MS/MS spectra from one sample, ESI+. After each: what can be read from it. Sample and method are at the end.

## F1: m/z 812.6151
86.099;1.3,
125.000;3.2 [C2H6O4P+],
184.073;35.9 [C5H15NO4P+],
184.855;1.9,
524.370;1.8 [C26H55NO7P+],
810.036;6.2,
812.613;100.0 [C46H87NO8P+ precursor]
Interpretation: PC 38:3, C46H86NO8P, [M+H]+; phosphatidylcholine by its class-specific fragments. Eluted at 7.0 min.

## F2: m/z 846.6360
125.001;4.8,
166.062;1.8,
184.074;52.6 [C5H15NO4P+],
524.366;1.9,
524.383;2.1,
629.548;2.8,
787.534;2.5,
812.615;42.0,
846.635;100.0 [C50H89NO7P+ precursor]
Interpretation: Lipid: PC O-42:7 (C50H88NO7P, [M+H]+). Sum composition; the individual chains are not resolved. Eluted at 7.0 min.

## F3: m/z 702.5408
149.133;1.9,
265.263;3.1,
266.286;3.0 [C18H36N+],
279.267;5.1,
308.297;1.8,
311.260;4.6,
313.273;12.7 [C19H37O3+],
339.290;60.6 [C21H39O3+],
364.261;35.7 [C18H39NO4P+],
390.281;5.7,
392.287;2.9,
462.295;5.1,
561.522;14.8 [C37H69O3+],
561.548;2.2,
702.541;100.0 [C39H77NO7P+ precursor]
Interpretation: Ion C39H77NO7P+, likely [M+H]+ of C39H76NO7P; structure open. Class: Glycerophospholipids. Eluted at 7.2 min.

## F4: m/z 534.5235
252.269;10.1 [C17H34N+],
264.269;100.0 [C18H34N+],
282.279;15.3 [C18H36NO+],
516.512;9.2 [C35H66NO+ (loss of H2O)],
534.524;82.7 [C35H68NO2+ precursor]
Interpretation: The ion is C35H68NO2+. Eluted at 7.1 min.

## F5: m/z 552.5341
252.269;10.3 [C17H34N+],
264.269;100.0 [C18H34N+],
282.279;15.6 [C18H36NO+],
504.513;3.7,
516.513;13.3 [C35H66NO+ (loss of 2 H2O)],
534.523;87.8 [C35H68NO2+ (loss of H2O)],
552.534;15.5 [C35H70NO3+ precursor]
Interpretation: Cer 18:1;O2/17:0, C35H69NO3, [M+H]+; ceramide by its class-specific fragments. Eluted at 7.1 min.

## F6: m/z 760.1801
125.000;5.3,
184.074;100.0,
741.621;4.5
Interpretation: Unassigned. Eluted at 7.2 min.

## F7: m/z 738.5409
203.180;1.7,
269.226;1.5,
280.298;2.7,
293.284;1.7 [C20H37O+],
361.273;43.2 [C23H37O3+],
378.277;24.2 [C19H41NO4P+],
452.317;1.6,
484.282;2.7 [C25H43NO6P+],
597.523;11.2 [C40H69O3+],
720.531;2.0 [C42H75NO6P+ (loss of H2O)],
738.541;100.0 [C42H77NO7P+ precursor]
Interpretation: Ion C42H77NO7P+, likely [M+H]+ of C42H76NO7P; structure open. Eluted at 7.0 min.

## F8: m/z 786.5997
125.000;3.7 [C2H6O4P+],
184.074;48.4 [C5H15NO4P+],
522.354;1.8,
784.107;6.4,
786.598;100.0 [C44H85NO8P+ precursor]
Interpretation: Lipid: PC 36:2 (C44H84NO8P, [M+H]+). Eluted at 6.7 min.

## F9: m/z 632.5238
161.133;4.0 [C12H17+],
261.223;10.4 [C18H29O+],
263.234;5.5,
335.257;51.6 [C21H35O3+],
337.273;100.0 [C21H37O3+],
541.456;4.6,
597.431;3.9,
597.486;39.5 [C39H65O4+ (loss of H2O + NH3)],
615.494;64.4,
632.525;76.9 [C39H70NO5+ precursor]
Interpretation: [M+NH4]+ of DG 18:2_18:3, C39H66O5 (rule-based lipid annotation). Eluted at 6.9 min.

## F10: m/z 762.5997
125.001;2.8 [C2H6O4P+],
184.074;51.8 [C5H15NO4P+],
760.183;5.4,
762.598;100.0 [C42H85NO8P+ precursor]
Interpretation: Fragments are those of a phosphatidylcholine. Mass fits PC 34:0, C42H84NO8P, as [M+H]+. Sum composition; the individual chains are not resolved. Eluted at 7.1 min.

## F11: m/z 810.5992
86.098;1.7,
125.000;4.7 [C2H6O4P+],
184.073;46.9 [C5H15NO4P+],
184.855;2.6,
524.369;2.4,
808.027;7.2,
810.596;100.0 [C46H85NO8P+ precursor]
Interpretation: Fragments are those of a phosphatidylcholine. Mass fits PC 38:4, C46H84NO8P, as [M+H]+. Only the total of carbons and double bonds is known. Eluted at 6.8 min.

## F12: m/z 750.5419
203.178;2.3,
292.300;2.2 [C20H38N+],
361.273;44.4 [C23H37O3+],
364.260;1.9 [C18H39NO4P+],
387.288;4.3,
390.276;28.5 [C20H41NO4P+],
464.310;1.4,
484.278;3.4,
609.521;18.3,
732.535;2.4 [C43H75NO6P+ (loss of H2O)],
750.540;100.0 [C43H77NO7P+ precursor]
Interpretation: Ion C43H77NO7P+, likely [M+H]+ of C43H76NO7P; structure open. Eluted at 6.8 min.

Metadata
Organism or sample type: Homo sapiens
Sample: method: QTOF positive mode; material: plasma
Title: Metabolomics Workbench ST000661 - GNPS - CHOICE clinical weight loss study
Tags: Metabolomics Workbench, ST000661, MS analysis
